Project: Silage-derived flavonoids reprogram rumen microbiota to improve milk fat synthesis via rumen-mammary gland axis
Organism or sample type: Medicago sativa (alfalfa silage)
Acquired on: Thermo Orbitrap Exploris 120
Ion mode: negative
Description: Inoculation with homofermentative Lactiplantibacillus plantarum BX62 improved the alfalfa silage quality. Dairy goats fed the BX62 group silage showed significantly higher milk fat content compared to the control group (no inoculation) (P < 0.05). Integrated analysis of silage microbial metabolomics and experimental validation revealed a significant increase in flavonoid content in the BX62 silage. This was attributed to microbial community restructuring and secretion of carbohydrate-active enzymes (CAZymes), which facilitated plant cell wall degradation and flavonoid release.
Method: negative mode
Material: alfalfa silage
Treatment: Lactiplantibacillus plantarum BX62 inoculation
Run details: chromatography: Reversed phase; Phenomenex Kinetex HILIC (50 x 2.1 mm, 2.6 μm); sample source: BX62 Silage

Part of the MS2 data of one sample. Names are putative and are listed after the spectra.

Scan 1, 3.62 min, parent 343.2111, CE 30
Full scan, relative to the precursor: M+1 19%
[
> [59.014,22] <C2H3O2->
> [111.081,13] <C7H11O->
> [187.097,19] <C9H15O4->
> [211.133,13] <C12H19O3->
> [213.112,26] <C11H17O4->
> [221.154,24] <C14H21O2->
> [225.149,46] <C13H21O3->
> [237.148,15] <C14H21O3->
> [255.159,14] <C14H23O4->
> [267.159,55] <C15H23O4->
> [307.190,11] <C18H27O4->
> [325.201,102] <C18H29O5->
> [326.204,14]
> [343.211,1000] <C18H31O6- precursor>
]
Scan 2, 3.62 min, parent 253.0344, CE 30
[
> [59.014,1000] <C2H3O2->
> [87.008,395] <C3H3O3->
> [103.003,421] <C3H3O4->
> [121.029,607] <C7H5O2->
> [122.033,25]
> [130.998,202] <C4H3O5->
> [161.045,15]
> [173.133,23]
> [191.144,14]
> [193.071,31]
> [208.097,26]
> [234.075,21]
> [235.133,47]
> [253.033,13] <C11H9O7- precursor>
]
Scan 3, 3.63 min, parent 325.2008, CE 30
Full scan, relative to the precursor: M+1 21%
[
> [71.050,223] <C4H7O->
> [83.050,137] <C5H7O->
> [97.066,124] <C6H9O->
> [123.081,228] <C8H11O->
> [171.102,646] <C9H15O3->
> [185.118,299] <C10H17O3->
> [201.112,158] <C10H17O4->
> [209.118,222] <C12H17O3->
> [211.133,155] <C12H19O3->
> [235.133,361] <C14H19O3->
> [237.149,170] <C14H21O3->
> [289.180,159] <C18H25O3->
> [307.190,176] <C18H27O4->
> [325.201,1000] <C18H29O5- precursor>
]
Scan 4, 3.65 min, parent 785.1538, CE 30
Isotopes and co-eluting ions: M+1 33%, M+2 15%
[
> [85.029,146] <C4H5O2->
> [95.013,43] <C5H3O2->
> [99.008,127] <C4H3O3->
> [113.024,532] <C5H5O3->
> [121.029,1000] <C7H5O2->
> [175.024,150] <C6H7O6->
> [285.039,47] <C15H9O6->
> [289.055,83] <C11H13O9->
> [314.042,72]
> [315.050,106] <C16H11O7->
> [329.065,292] <C17H13O7->
> [333.045,87] <C12H13O11->
> [455.081,793] <C19H19O13->
> [456.085,87]
]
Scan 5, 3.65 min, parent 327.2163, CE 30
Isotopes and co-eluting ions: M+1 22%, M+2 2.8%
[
> [59.014,28] <C2H3O2->
> [85.029,49] <C4H5O2->
> [87.045,35] <C4H7O2->
> [107.086,64] <C8H11->
> [137.097,38] <C9H13O->
> [171.102,198] <C9H15O3->
> [201.112,209] <C10H17O4->
> [221.154,158] <C14H21O2->
> [239.164,223] <C14H23O3->
> [251.164,61] <C15H23O3->
> [283.190,66] <C16H27O4->
> [291.195,95] <C18H27O3->
> [309.206,149] <C18H29O4->
> [327.216,1000] <C18H31O5- precursor>
]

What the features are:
1 (343.2111): The ion is C18H31O6-.
2 (253.0344): The ion is C11H9O7-.
3 (325.2008): The ion is C18H29O5-. Confidence 1.00.
4 (785.1538): The ion is C36H33O20-. Confidence 0.96.
5 (327.2163): The ion is C18H31O5-. Confidence 1.00.
